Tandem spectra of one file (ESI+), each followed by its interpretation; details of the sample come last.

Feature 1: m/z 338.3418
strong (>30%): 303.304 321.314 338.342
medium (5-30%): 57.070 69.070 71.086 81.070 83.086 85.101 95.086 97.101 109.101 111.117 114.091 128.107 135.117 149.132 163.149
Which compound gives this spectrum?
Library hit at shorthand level: FA 22:1 amide | C22H43NO | [M+H]+. Double-bond position and branching are not determined.

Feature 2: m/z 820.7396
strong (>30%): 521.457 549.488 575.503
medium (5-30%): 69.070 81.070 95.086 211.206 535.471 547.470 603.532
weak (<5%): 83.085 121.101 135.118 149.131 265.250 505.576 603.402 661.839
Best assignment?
[M+NH4]+ of TG 48:2, C51H94O6 (rule-based lipid annotation).

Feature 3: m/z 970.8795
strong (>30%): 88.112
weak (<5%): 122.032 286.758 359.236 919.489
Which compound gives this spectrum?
The ion is C62H116NO6+. Confidence 0.95.

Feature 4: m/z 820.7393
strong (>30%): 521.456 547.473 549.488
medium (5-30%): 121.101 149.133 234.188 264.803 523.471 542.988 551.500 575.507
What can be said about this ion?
triacylglycerol; TG 48:2; C51H94O6; [M+NH4]+. Sum composition; the individual chains are not resolved.

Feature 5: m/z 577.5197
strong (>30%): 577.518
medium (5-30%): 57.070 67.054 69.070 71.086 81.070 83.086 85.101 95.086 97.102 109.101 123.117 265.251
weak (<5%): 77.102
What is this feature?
The ion is C37H69O4+. Confidence 1.00.

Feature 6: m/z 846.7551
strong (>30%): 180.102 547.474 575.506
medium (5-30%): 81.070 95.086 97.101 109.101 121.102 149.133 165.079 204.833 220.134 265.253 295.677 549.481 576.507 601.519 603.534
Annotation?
The ion is C53H100NO6+. Class: Glycerolipids. Confidence 1.00.

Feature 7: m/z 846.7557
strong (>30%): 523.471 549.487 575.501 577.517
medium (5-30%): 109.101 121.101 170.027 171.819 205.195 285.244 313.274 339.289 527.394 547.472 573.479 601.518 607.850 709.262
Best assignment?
triacylglycerol; TG 50:3; C53H96O6; [M+NH4]+.

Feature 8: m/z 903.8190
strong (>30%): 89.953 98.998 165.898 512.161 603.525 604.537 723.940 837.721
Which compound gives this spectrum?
No confident match or formula.

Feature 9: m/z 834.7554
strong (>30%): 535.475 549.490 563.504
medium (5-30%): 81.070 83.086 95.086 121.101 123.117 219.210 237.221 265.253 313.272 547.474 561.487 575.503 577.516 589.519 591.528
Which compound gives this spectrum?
Peaks explained: 589.519 C38H69O4+, 575.503 C37H67O4+, 563.504 C36H67O4+, 561.487 C36H65O4+, 549.490 C35H65O4+, 121.101 C9H13+. [M+NH4]+ of TG 49:2, C52H96O6 (rule-based lipid annotation). Only the total of carbons and double bonds is known.

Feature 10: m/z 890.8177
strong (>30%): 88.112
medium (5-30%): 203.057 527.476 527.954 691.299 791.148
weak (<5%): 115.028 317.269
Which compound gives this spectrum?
The ion is C56H108NO6+. Confidence 0.93.

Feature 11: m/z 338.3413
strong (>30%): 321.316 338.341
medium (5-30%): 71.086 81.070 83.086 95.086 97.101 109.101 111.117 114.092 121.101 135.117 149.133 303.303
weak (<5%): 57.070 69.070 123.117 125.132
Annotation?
Fragment formulas: 321.316 C22H41O+, 97.101 C7H13+. C22H44NO+; most likely C22H43NO as [M+H]+. No structure assigned. Class: Fatty Acyls. Confidence 0.96.

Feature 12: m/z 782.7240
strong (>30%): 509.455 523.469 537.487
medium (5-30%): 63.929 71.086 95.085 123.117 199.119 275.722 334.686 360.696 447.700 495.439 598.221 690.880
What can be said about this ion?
Peaks explained: 537.487 C34H65O4+, 509.455 C32H61O4+, 495.439 C31H59O4+. Level 3: TG 45:0 | C48H92O6 | [M+NH4]+. Only the total of carbons and double bonds is known.

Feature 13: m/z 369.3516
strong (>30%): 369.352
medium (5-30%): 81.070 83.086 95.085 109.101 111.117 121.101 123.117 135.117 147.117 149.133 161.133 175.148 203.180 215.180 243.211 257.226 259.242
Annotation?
The ion is C27H45+. Class: Steroids and steroid derivatives. Confidence 1.00.

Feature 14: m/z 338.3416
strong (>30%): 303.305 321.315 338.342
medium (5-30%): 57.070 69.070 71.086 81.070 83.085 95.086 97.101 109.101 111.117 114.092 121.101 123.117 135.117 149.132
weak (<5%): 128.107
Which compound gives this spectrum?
Losses: H3N (ammonia) to 321.315. [M+H]+ of FA 22:1 amide, C22H43NO; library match, given at the level the spectrum supports. The chain is known only by its carbons and double bonds. Class: fatty acid amide.

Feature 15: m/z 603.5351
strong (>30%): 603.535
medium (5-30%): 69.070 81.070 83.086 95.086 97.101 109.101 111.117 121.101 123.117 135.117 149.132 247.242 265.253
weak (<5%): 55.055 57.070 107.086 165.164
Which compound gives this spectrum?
The ion is C39H71O4+. Class: Glycerolipids. Confidence 1.00.

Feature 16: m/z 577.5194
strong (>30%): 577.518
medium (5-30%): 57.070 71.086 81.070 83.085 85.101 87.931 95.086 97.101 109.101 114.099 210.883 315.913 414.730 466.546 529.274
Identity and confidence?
Main product ions: 109.101 C8H13+, 95.086 C7H11+, 85.101 C6H13+, 83.085 C6H11+, 81.070 C6H9+, 57.070 C4H9+. The ion is C37H69O4+. Class: Glycerolipids. Confidence 0.98.

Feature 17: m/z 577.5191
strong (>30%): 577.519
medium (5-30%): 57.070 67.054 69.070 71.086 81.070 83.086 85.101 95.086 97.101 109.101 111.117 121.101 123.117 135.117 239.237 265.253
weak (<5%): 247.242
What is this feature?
The ion is C37H69O4+. Class: Glycerolipids. Confidence 1.00.

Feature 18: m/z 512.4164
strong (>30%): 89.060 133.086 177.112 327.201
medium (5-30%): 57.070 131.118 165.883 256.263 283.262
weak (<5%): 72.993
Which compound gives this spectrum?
Main product ions: 327.201 C14H31O8+, 133.086 C6H13O3+. C26H58NO8+; most likely C26H54O8 as [M+NH4]+. No structure assigned. Confidence 0.94.
Structure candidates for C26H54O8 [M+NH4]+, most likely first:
  Dodecylheptaglycol, CCCCCCCCCCCCOCCOCCOCCOCCOCCOCCOCCO 0.30
  CCCCCCCCCCC(C)OCCOCCOCCOCCOCCOCCOCCO (in silico) 0.05
  other 0.65

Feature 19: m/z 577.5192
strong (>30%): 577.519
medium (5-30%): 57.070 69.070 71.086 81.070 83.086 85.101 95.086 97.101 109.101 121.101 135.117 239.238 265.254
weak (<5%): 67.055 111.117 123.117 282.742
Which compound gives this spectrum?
Tentative composition C37H69O4+.

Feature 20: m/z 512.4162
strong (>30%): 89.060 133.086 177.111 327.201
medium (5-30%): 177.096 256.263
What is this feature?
C26H58NO8+; most likely C26H54O8 as [M+NH4]+. No structure assigned. Class: Organooxygen compounds. Confidence 0.96.
Structure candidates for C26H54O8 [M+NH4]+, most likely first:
  Dodecylheptaglycol, CCCCCCCCCCCCOCCOCCOCCOCCOCCOCCOCCO 0.30
  CCCCCCCCCCC(C)OCCOCCOCCOCCOCCOCCOCCO (in silico) 0.05
  other 0.65

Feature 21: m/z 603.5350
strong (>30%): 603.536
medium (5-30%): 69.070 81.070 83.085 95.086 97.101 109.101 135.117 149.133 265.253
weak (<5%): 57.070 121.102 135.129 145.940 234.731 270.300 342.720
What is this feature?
The ion is C39H71O4+. Class: Glycerolipids. Confidence 1.00.

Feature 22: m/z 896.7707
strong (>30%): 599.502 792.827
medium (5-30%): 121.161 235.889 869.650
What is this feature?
[M+NH4]+ of TG 54:6, C57H98O6 (rule-based lipid annotation).

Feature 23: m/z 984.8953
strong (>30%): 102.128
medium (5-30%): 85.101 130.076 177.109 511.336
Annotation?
The ion is C63H118NO6+. Confidence 0.96.

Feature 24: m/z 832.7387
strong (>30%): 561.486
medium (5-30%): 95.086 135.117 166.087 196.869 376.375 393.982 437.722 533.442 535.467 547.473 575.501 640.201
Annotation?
Fragments: 561.486 C36H65O4+, 547.473 C35H63O4+, 166.087 C9H12NO2+, 135.117 C10H15+. The ion is C52H98NO6+. Class: Glycerolipids. Confidence 1.00.

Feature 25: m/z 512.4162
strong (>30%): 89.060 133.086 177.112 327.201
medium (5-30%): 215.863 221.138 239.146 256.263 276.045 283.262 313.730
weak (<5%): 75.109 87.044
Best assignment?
C26H58NO8+; most likely C26H54O8 as [M+NH4]+. No structure assigned. Class: Organooxygen compounds. Confidence 0.94.
Structure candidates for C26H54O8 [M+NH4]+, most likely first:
  Dodecylheptaglycol, CCCCCCCCCCCCOCCOCCOCCOCCOCCOCCOCCO 0.30
  CCCCCCCCCCC(C)OCCOCCOCCOCCOCCOCCOCCO (in silico) 0.05
  other 0.65

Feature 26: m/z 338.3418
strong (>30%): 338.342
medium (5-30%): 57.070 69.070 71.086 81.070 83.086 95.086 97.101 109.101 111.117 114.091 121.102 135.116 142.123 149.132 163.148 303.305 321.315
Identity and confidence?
Lipid FA 22:1 amide (C22H43NO, [M+H]+), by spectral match. Double-bond position and branching are not determined.

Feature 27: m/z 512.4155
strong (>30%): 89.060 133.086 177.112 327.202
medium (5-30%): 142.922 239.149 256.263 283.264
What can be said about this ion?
C26H58NO8+; most likely C26H54O8 as [M+NH4]+. No structure assigned. Confidence 0.95.
Structure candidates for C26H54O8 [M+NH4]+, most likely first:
  Dodecylheptaglycol, CCCCCCCCCCCCOCCOCCOCCOCCOCCOCCOCCO 0.30
  CCCCCCCCCCC(C)OCCOCCOCCOCCOCCOCCOCCO (in silico) 0.05
  other 0.65

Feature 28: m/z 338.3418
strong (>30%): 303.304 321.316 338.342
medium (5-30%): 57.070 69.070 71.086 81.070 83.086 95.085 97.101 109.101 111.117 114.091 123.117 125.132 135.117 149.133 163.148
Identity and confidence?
Lipid FA 22:1 amide (C22H43NO, [M+H]+), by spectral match. Double-bond position and branching are not determined.

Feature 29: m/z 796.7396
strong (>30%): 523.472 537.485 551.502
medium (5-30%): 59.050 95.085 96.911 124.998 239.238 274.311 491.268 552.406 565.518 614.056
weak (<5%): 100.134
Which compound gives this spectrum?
Level 3: TG 46:0 | C49H94O6 | [M+NH4]+.

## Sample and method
Organism or sample type: Homo sapiens
Acquired on: Thermo Q Exactive Orbitrap
Extract: butanol-methanol (1:1)
Strain: LNCaP AI
Material: LNCaP AI cells
Method: positive polarity, reversed-phase C18
Sample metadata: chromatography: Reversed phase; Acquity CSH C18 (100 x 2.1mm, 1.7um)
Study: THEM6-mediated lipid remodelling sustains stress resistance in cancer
